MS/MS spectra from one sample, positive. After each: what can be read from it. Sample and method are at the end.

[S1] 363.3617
[81.070,100] = C6H9+
[83.086,31] = C6H11+
[85.102,54] = C6H13+
[93.070,37] = C7H9+
[95.086,46] = C7H11+
[97.102,25] = C7H13+
[107.086,23] = C8H11+
[109.102,35] = C8H13+
[149.132,24] = C11H17+
[363.362,90] = C25H47O+ (precursor)
ID: The ion is C25H47O+. It comes off at 374 s.

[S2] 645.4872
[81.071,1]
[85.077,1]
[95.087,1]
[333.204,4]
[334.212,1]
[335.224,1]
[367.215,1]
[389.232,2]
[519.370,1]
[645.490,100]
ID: Not annotated. It comes off at 378 s.

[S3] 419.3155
[85.102,21] = C6H13+
[89.060,23]
[133.088,7]
[149.023,100] = C8H5O3+
[150.027,9]
[151.097,13] = C6H15O4+
ID: Likely formula C26H42O4 ([M+H]+, ion C26H43O4+). It comes off at 378 s.
Possible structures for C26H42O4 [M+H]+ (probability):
  Diisononyl phthalate, CC(C)CCCCCCOC(=O)c1ccccc1C(=O)OCCCCCCC(C)C 0.35
  none of these 0.65

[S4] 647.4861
[81.071,5]
[89.061,4]
[227.201,8] = C14H27O2+
[255.232,28] = C16H31O2+
[269.247,25] = C17H33O2+
[283.264,6] = C18H35O2+
[335.219,25] = C18H32NaO4+
[336.223,6]
[391.246,16] = C21H36NaO5+
[647.486,100] = C37H68NaO7+ (precursor)
ID: Likely formula C37H68O7 ([M+Na]+, ion C37H68NaO7+). It comes off at 384 s.

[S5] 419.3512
[141.055,5] = C7H9O3+
[153.055,100] = C8H9O3+
[154.058,10]
[419.352,30] = C27H47O3+ (precursor)
ID: Likely formula C27H46O3 ([M+H]+, ion C27H47O3+). It comes off at 399 s.
Possible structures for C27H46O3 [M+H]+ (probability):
  CCCCCCCCCCCCCCCCCCCCC1=CC(=O)C=C(OC)C1=O (in silico) 0.08
  COc1c(O)cc(O)cc1CCC(C)CCCC(C)CCCC(C)CCC=C(C)C 0.04
  none of these 0.88

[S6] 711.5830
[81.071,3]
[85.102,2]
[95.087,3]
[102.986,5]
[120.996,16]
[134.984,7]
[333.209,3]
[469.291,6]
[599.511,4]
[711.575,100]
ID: Unknown. It comes off at 417 s.

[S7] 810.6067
[81.071,2]
[95.087,3]
[109.103,2]
[135.119,2]
[261.226,4]
[335.258,7]
[341.305,8] = C21H41O3+
[500.328,2]
[601.526,2]
[810.606,100] = C44H85NNaO10+ (precursor)
ID: Lipid HexCer 38:1;O4 (C44H85NO10, [M+Na]+); chains and positions are not fixed. This ion alone may not settle the call. It comes off at 431 s.

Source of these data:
Species: Zea mays
MS platform: Q-Exactive
Method: Q-Exactive LC-MS/MS
Health: infected
Study: 3D-Maize I
Accession: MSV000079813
